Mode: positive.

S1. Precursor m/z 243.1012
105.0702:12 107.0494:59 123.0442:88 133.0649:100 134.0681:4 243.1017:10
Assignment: Putatively Equol (C15H14O3, [M+H]+): c1cc(C2COc3cc(O)ccc3C2)ccc1O. (Isoflavonoids). Observed at 4.2 min.
Annotated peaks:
- 243.1017 precursor
- 133.0649 C9H9O+
- 123.0442 C7H7O2+
- 107.0494 C7H7O+ hydroxybenzyl
- 105.0702 C8H9+

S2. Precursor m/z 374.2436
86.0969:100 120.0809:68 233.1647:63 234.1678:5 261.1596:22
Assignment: The ion is C21H32N3O3+. (p = 0.93). Observed at 3.9 min.
Annotated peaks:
- 261.1596 C15H21N2O2+
- 233.1647 C14H21N2O+
- 120.0809 C8H10N+
- 86.0969 C5H12N+

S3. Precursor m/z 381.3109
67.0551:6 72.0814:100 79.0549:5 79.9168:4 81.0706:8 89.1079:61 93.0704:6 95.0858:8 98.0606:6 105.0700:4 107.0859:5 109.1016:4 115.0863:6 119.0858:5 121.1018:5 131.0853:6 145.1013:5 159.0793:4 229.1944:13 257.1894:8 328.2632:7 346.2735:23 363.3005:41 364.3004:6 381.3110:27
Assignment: Likely formula C22H40N2O3 ([M+H]+, ion C22H41N2O3+). (p = 0.81). Observed at 4.1 min.
Annotated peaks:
- 381.3110 precursor
- 363.3005 C22H39N2O2+ loss of H2O
- 346.2735 C22H36NO2+ loss of H2O + NH3
- 328.2632 C22H34NO+ loss of 2 H2O + NH3
- 145.1013 C11H13+
- 131.0853 C10H11+
- 121.1018 C9H13+
- 119.0858 C9H11+
- 115.0863 C5H11N2O+
- 109.1016 C8H13+
- 107.0859 C8H11+
- 105.0700 C8H9+
- 98.0606 C5H8NO+
- 95.0858 C7H11+
- 93.0704 C7H9+
- 89.1079 C4H13N2+
- 81.0706 C6H9+
- 79.0549 C6H7+
- 72.0814 C4H10N+
- 67.0551 C5H7+
Ranked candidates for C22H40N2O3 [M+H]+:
- CCCCCC(O)C=CC1CCC(=O)C1CCCCC(=O)NCCCCN (in silico): 11%
- other: 89%

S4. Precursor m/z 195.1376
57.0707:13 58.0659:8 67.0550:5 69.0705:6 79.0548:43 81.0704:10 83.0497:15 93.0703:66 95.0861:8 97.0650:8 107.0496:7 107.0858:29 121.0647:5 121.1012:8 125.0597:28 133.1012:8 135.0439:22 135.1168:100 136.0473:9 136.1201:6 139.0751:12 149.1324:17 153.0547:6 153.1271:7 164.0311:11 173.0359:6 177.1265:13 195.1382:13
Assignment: Likely formula C12H18O2 ([M+H]+, ion C12H19O2+). (p = 0.94). Observed at 3.9 min.
Annotated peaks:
- 195.1382 precursor
- 153.1271 C10H17O+ loss of C2H2O
- 149.1324 C11H17+ loss of CH2O2
- 139.0751 C8H11O2+ loss of C4H8
- 135.1168 C10H15+ loss of C2H4O2
- 133.1012 C10H13+ loss of C2H6O2
- 125.0597 C7H9O2+ loss of C5H10
- 121.1012 C9H13+ loss of C3H6O2
- 121.0647 C8H9O+ loss of C4H10O
- 107.0858 C8H11+ loss of C4H8O2
- 107.0496 C7H7O+ loss of C5H12O
- 97.0650 C6H9O+ loss of C6H10O
- 95.0861 C7H11+
- 93.0703 C7H9+
- 83.0497 C5H7O+
- 81.0704 C6H9+
- 79.0548 C6H7+
- 69.0705 C5H9+
- 67.0550 C5H7+
- 57.0707 C4H9+

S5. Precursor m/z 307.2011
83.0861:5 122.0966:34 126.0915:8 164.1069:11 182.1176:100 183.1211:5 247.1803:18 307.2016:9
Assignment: Tentative composition C17H27N2O3+. (p = 0.51). Observed at 4.1 min.
Annotated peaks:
- 307.2016 precursor
- 247.1803 C15H23N2O+ loss of C2H4O2
- 182.1176 C10H16NO2+
- 164.1069 C10H14NO+
- 126.0915 C7H12NO+
- 122.0966 C8H12N+
- 83.0861 C6H11+

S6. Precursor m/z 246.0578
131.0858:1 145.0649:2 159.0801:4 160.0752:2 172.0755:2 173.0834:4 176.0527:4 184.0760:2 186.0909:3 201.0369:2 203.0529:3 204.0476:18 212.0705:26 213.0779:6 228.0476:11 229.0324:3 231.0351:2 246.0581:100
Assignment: Likely formula C13H11NO2S ([M+H]+, ion C13H12NO2S+). (p = 1.00). Observed at 3.9 min.
Annotated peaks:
- 246.0581 precursor
- 229.0324 C13H9O2S+ loss of NH3
- 228.0476 C13H10NOS+ loss of H2O
- 213.0779 C13H11NO2+•
- 212.0705 C13H10NO2+ loss of H2S
- 204.0476 C11H10NOS+ loss of C2H2O
- 203.0529 C12H11OS+ loss of HNCO
- 201.0369 C12H9OS+ loss of CH3NO
- 186.0909 C12H12NO+ loss of COS
- 184.0760 C12H10NO+ loss of CH2OS
- 176.0527 C10H10NS+ loss of C3H2O2
- 173.0834 C11H11NO+•
- 172.0755 C11H10NO+ loss of C2H2OS
- 160.0752 C10H10NO+ loss of C3H2OS
- 159.0801 C11H11O+ loss of C2HNOS
- 145.0649 C10H9O+
- 131.0858 C10H11+

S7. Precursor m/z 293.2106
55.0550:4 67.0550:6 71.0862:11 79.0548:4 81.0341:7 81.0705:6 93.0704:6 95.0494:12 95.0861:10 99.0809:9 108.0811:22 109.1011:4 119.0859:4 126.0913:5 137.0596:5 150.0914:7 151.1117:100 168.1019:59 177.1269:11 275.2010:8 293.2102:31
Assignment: The ion is C18H29O3+. (p = 1.00). Observed at 4.0 min.
Annotated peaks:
- 293.2102 precursor
- 275.2010 C18H27O2+ loss of H2O
- 177.1269 C12H17O+
- 151.1117 C10H15O+
- 137.0596 C8H9O2+
- 119.0859 C9H11+
- 109.1011 C8H13+
- 99.0809 C6H11O+
- 95.0861 C7H11+
- 95.0494 C6H7O+
- 93.0704 C7H9+
- 81.0705 C6H9+
- 81.0341 C5H5O+
- 79.0548 C6H7+
- 71.0862 C5H11+
- 67.0550 C5H7+
- 55.0550 C4H7+

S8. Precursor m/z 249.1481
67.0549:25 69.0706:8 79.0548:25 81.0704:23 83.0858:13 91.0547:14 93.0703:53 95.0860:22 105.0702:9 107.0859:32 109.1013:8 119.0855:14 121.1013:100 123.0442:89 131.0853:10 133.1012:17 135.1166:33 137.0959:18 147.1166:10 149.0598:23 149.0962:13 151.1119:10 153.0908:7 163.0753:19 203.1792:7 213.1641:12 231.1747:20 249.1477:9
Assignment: The ion is C15H21O3+. (p = 1.00). Observed at 4.4 min.
Annotated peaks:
- 249.1477 precursor
- 163.0753 C10H11O2+ loss of C5H10O
- 153.0908 C9H13O2+ loss of C6H8O
- 151.1119 C10H15O+ loss of C5H6O2
- 149.0962 C10H13O+
- 149.0598 C9H9O2+
- 147.1166 C11H15+
- 137.0959 C9H13O+
- 135.1166 C10H15+
- 133.1012 C10H13+
- 131.0853 C10H11+
- 123.0442 C7H7O2+
- 121.1013 C9H13+
- 119.0855 C9H11+
- 109.1013 C8H13+
- 107.0859 C8H11+
- 105.0702 C8H9+
- 95.0860 C7H11+
- 93.0703 C7H9+
- 91.0547 C7H7+
- 83.0858 C6H11+
- 81.0704 C6H9+
- 79.0548 C6H7+
- 69.0706 C5H9+
- 67.0549 C5H7+

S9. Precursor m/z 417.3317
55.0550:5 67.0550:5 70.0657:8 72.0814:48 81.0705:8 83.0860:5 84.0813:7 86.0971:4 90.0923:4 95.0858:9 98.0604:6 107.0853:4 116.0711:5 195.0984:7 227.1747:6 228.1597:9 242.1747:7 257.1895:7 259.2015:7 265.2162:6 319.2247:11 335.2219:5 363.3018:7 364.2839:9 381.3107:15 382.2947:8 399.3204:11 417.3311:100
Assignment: The ion is C22H45N2O5+. (p = 0.99). Observed at 3.8 min.
Annotated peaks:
- 417.3311 precursor
- 382.2947 C22H40NO4+ loss of H2O + NH3
- 381.3107 C22H41N2O3+ loss of 2 H2O
- 364.2839 C22H38NO3+ loss of 2 H2O + NH3
- 363.3018 C22H39N2O2+ loss of 3 H2O
- 259.2015 C13H27N2O3+
- 242.1747 C13H24NO3+
- 228.1597 C12H22NO3+
- 195.0984 C6H15N2O5+
- 116.0711 C5H10NO2+
- 107.0853 C8H11+
- 98.0604 C5H8NO+
- 95.0858 C7H11+
- 90.0923 C4H12NO+
- 86.0971 C5H12N+
- 84.0813 C5H10N+
- 83.0860 C6H11+
- 81.0705 C6H9+
- 72.0814 C4H10N+
- 70.0657 C4H8N+
- 67.0550 C5H7+
- 55.0550 C4H7+

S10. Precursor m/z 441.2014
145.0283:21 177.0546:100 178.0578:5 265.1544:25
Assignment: [M+H]+, C24H28N2O6, C(CCCNC(=O)C=Cc1ccc(O)c(OC)c1)NC(=O)C=Cc1ccc(O)c(OC)c1, Diferuloyl putrescine [level 2]. (Benzenoids / Phenols). Observed at 3.8 min.
Annotated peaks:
- 265.1544 C14H21N2O3+ (*NCCCCNC(=O)C=Cc1ccc(O)c(OC)c1)
- 177.0546 C10H9O3+ feruloyl acylium
- 145.0283 C9H5O2+

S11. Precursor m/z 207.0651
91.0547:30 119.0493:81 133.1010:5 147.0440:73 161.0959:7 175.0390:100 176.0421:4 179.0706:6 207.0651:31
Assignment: Sinapic acid, C11H12O5, [M+H-H2O]+, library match (level 2). SMILES c1(O)c(OC)cc(C=CC(=O)O)cc1OC. Belongs to Phenylpropanoids and polyketides > Cinnamic acids and derivatives. Observed at 3.9 min.
Annotated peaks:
- 207.0651 precursor
- 179.0706 C10H11O3+ loss of CO
- 175.0390 C10H7O3+ loss of CH4O
- 147.0440 C9H7O2+ coumaroyl acylium
- 119.0493 C8H7O+ loss of C3H4O3
- 91.0547 C7H7+ benzyl/tropylium

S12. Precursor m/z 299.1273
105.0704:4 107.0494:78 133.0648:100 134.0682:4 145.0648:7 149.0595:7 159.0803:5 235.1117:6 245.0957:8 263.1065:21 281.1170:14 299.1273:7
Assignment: Enterolactone, C18H18O4, [M+H]+, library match (level 2). SMILES O=C1OCC(Cc2cccc(O)c2)C1Cc1cccc(O)c1. Compound class: Furanoid lignans. Observed at 4.2 min.
Annotated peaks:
- 299.1273 precursor
- 281.1170 C18H17O3+ loss of H2O
- 263.1065 C18H15O2+ loss of 2 H2O
- 245.0957 C18H13O+ loss of 3 H2O
- 235.1117 C17H15O+ loss of CH2O2 + H2O
- 159.0803 C11H11O+
- 149.0595 C9H9O2+
- 145.0648 C10H9O+
- 133.0648 C9H9O+
- 107.0494 C7H7O+ (*Cc1cccc(O)c1)
- 105.0704 C8H9+

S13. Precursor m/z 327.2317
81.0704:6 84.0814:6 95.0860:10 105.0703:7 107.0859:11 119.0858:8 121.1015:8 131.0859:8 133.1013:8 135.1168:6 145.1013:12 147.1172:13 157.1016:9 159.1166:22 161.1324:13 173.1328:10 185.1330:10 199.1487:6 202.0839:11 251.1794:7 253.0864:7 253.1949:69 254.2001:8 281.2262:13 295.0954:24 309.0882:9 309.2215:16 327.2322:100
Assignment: The ion is C22H31O2+. (p = 1.00). Observed at 4.0 min.
Annotated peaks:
- 327.2322 precursor
- 309.2215 C22H29O+ loss of H2O
- 281.2262 C21H29+ loss of CH2O2
- 253.1949 C19H25+ loss of C3H6O2
- 251.1794 C19H23+ loss of C3H8O2
- 199.1487 C15H19+
- 185.1330 C14H17+
- 173.1328 C13H17+
- 161.1324 C12H17+
- 159.1166 C12H15+
- 157.1016 C12H13+
- 147.1172 C11H15+
- 145.1013 C11H13+
- 135.1168 C10H15+
- 133.1013 C10H13+
- 131.0859 C10H11+
- 121.1015 C9H13+
- 119.0858 C9H11+
- 107.0859 C8H11+
- 105.0703 C8H9+
- 95.0860 C7H11+
- 81.0704 C6H9+

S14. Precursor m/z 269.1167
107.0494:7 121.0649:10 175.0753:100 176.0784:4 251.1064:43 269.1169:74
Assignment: The ion is C17H17O3+. (p = 1.00). Observed at 4.1 min.
Annotated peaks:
- 269.1169 precursor
- 251.1064 C17H15O2+ loss of H2O
- 175.0753 C11H11O2+ loss of C6H6O
- 121.0649 C8H9O+
- 107.0494 C7H7O+

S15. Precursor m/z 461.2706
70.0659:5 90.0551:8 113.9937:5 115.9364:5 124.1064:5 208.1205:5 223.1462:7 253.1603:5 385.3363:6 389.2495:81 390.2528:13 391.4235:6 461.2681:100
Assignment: Unassigned. Observed at 4.3 min.

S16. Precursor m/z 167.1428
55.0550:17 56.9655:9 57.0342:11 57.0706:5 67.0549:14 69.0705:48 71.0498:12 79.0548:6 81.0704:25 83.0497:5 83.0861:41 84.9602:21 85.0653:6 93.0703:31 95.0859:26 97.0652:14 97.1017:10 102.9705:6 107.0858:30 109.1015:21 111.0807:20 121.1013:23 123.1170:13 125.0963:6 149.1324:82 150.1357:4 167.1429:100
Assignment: The ion is C11H19O+. (p = 1.00). Observed at 4.4 min.
Annotated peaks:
- 167.1429 precursor
- 149.1324 C11H17+ loss of H2O
- 125.0963 C8H13O+ loss of C3H6
- 123.1170 C9H15+ loss of C2H4O
- 121.1013 C9H13+ loss of C2H6O
- 111.0807 C7H11O+ loss of C4H8
- 109.1015 C8H13+ loss of C3H6O
- 107.0858 C8H11+ loss of C3H8O
- 97.1017 C7H13+ loss of C4H6O
- 97.0652 C6H9O+ loss of C5H10
- 95.0859 C7H11+ loss of C4H8O
- 93.0703 C7H9+ loss of C4H10O
- 85.0653 C5H9O+ loss of C6H10
- 83.0861 C6H11+ loss of C5H8O
- 83.0497 C5H7O+ loss of C6H12
- 81.0704 C6H9+ loss of C5H10O
- 79.0548 C6H7+ loss of C5H12O
- 71.0498 C4H7O+ loss of C7H12
- 69.0705 C5H9+ loss of C6H10O
- 67.0549 C5H7+
- 57.0706 C4H9+
- 57.0342 C3H5O+
- 55.0550 C4H7+

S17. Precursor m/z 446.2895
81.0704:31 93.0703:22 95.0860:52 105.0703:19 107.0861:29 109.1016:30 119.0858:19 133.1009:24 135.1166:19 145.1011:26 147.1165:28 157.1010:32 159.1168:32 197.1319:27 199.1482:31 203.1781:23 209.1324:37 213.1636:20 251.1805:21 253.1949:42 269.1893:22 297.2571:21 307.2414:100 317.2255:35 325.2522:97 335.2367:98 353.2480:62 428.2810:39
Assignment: The ion is C26H40NO5+. Class: Steroids and steroid derivatives. (p = 0.99). Observed at 4.2 min.
Annotated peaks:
- 428.2810 C26H38NO4+ loss of H2O
- 353.2480 C24H33O2+ loss of C2H7NO3
- 335.2367 C24H31O+
- 325.2522 C23H33O+
- 307.2414 C23H31+
- 297.2571 C22H33+
- 253.1949 C19H25+
- 251.1805 C19H23+
- 213.1636 C16H21+
- 209.1324 C16H17+
- 199.1482 C15H19+
- 197.1319 C15H17+
- 159.1168 C12H15+
- 157.1010 C12H13+
- 147.1165 C11H15+
- 145.1011 C11H13+
- 135.1166 C10H15+
- 133.1009 C10H13+
- 119.0858 C9H11+
- 109.1016 C8H13+
- 107.0861 C8H11+
- 105.0703 C8H9+
- 95.0860 C7H11+
- 93.0703 C7H9+
- 81.0704 C6H9+

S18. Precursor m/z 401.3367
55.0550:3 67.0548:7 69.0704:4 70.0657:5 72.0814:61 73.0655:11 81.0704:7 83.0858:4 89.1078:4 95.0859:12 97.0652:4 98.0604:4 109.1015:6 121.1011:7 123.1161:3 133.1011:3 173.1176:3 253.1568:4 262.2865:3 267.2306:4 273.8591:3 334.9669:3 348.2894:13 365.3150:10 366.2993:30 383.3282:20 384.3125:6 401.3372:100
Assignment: Likely formula C22H44N2O4 ([M+H]+, ion C22H45N2O4+). (p = 0.95). Observed at 4.2 min.
Annotated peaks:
- 401.3372 precursor
- 384.3125 C22H42NO4+ loss of NH3
- 383.3282 C22H43N2O3+ loss of H2O
- 348.2894 C22H38NO2+ loss of 2 H2O + NH3
- 173.1176 C9H17O3+
- 133.1011 C10H13+
- 123.1161 C9H15+
- 121.1011 C9H13+
- 109.1015 C8H13+
- 98.0604 C5H8NO+
- 97.0652 C6H9O+
- 95.0859 C7H11+
- 89.1078 C4H13N2+
- 83.0858 C6H11+
- 81.0704 C6H9+
- 73.0655 C4H9O+
- 72.0814 C4H10N+
- 70.0657 C4H8N+
- 69.0704 C5H9+
- 67.0548 C5H7+
- 55.0550 C4H7+

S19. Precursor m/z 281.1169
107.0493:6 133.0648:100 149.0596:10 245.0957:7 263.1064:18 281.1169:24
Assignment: The ion is C18H17O3+. Class: Furanoid lignans. (p = 0.98). Observed at 4.3 min.
Annotated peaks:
- 281.1169 precursor
- 263.1064 C18H15O2+ loss of H2O
- 245.0957 C18H13O+ loss of 2 H2O
- 149.0596 C9H9O2+
- 133.0648 C9H9O+
- 107.0493 C7H7O+
Ranked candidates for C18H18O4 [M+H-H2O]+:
- Enterolactone, O=C1OCC(Cc2cccc(O)c2)C1Cc1cccc(O)c1: 30%
- other: 70%

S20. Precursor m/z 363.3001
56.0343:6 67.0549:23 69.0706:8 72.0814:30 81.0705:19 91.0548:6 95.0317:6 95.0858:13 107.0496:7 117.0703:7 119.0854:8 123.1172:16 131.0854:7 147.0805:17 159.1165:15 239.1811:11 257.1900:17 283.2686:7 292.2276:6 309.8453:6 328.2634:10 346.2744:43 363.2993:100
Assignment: Likely formula C22H38N2O2 ([M+H]+, ion C22H39N2O2+). (p = 0.76). Observed at 4.4 min.
Annotated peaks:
- 363.2993 precursor
- 346.2744 C22H36NO2+ loss of NH3
- 328.2634 C22H34NO+ loss of H2O + NH3
- 292.2276 C18H30NO2+ loss of C4H9N
- 159.1165 C12H15+
- 147.0805 C10H11O+
- 131.0854 C10H11+
- 123.1172 C9H15+
- 119.0854 C9H11+
- 117.0703 C9H9+
- 107.0496 C7H7O+
- 95.0858 C7H11+
- 91.0548 C7H7+
- 81.0705 C6H9+
- 72.0814 C4H10N+
- 69.0706 C5H9+
- 67.0549 C5H7+

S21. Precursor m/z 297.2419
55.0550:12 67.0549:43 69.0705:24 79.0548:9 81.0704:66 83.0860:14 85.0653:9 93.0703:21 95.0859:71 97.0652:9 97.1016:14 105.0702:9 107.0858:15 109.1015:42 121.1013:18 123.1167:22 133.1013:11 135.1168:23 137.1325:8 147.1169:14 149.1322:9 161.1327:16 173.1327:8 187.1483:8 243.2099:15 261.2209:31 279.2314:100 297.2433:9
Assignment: The ion is C18H33O3+. (p = 1.00). Observed at 4.4 min.
Annotated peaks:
- 297.2433 precursor
- 279.2314 C18H31O2+ loss of H2O
- 261.2209 C18H29O+ loss of 2 H2O
- 161.1327 C12H17+
- 149.1322 C11H17+
- 147.1169 C11H15+
- 137.1325 C10H17+
- 135.1168 C10H15+
- 133.1013 C10H13+
- 123.1167 C9H15+
- 121.1013 C9H13+
- 109.1015 C8H13+
- 107.0858 C8H11+
- 105.0702 C8H9+
- 97.1016 C7H13+
- 97.0652 C6H9O+
- 95.0859 C7H11+
- 93.0703 C7H9+
- 85.0653 C5H9O+
- 83.0860 C6H11+
- 81.0704 C6H9+
- 79.0548 C6H7+
- 69.0705 C5H9+
- 67.0549 C5H7+
- 55.0550 C4H7+

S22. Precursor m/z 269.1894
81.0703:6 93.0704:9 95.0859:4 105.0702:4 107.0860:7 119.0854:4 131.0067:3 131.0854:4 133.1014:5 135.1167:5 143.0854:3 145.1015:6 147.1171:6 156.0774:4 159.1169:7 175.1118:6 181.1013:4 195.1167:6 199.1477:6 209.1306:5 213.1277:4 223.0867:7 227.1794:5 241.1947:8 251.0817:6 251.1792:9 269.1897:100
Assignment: The ion is C19H25O+. Class: Steroids and steroid derivatives. (p = 1.00). Observed at 4.3 min.
Annotated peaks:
- 269.1897 precursor
- 251.1792 C19H23+ loss of H2O
- 241.1947 C18H25+ loss of CO
- 227.1794 C17H23+ loss of C2H2O
- 213.1277 C15H17O+ loss of C4H8
- 199.1477 C15H19+ loss of C4H6O
- 195.1167 C15H15+ loss of C4H10O
- 181.1013 C14H13+ loss of C5H12O
- 175.1118 C12H15O+ loss of C7H10
- 159.1169 C12H15+
- 147.1171 C11H15+
- 145.1015 C11H13+
- 143.0854 C11H11+
- 135.1167 C10H15+
- 133.1014 C10H13+
- 131.0854 C10H11+
- 119.0854 C9H11+
- 107.0860 C8H11+
- 105.0702 C8H9+
- 95.0859 C7H11+
- 93.0704 C7H9+
- 81.0703 C6H9+

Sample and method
Species: Rattus norvegicus
Instrument: Q Exactive
Method: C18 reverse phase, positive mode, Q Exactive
Latitude and longitude as deposited: 42.06 N, 87.67 W
Strain: Sprague Dawley
Extract: methanol-water methanol-water (1:1)
Time: time point 1
Treatment: control diet
Material: feces
Data set: ONR Primary - Stool and Plasma
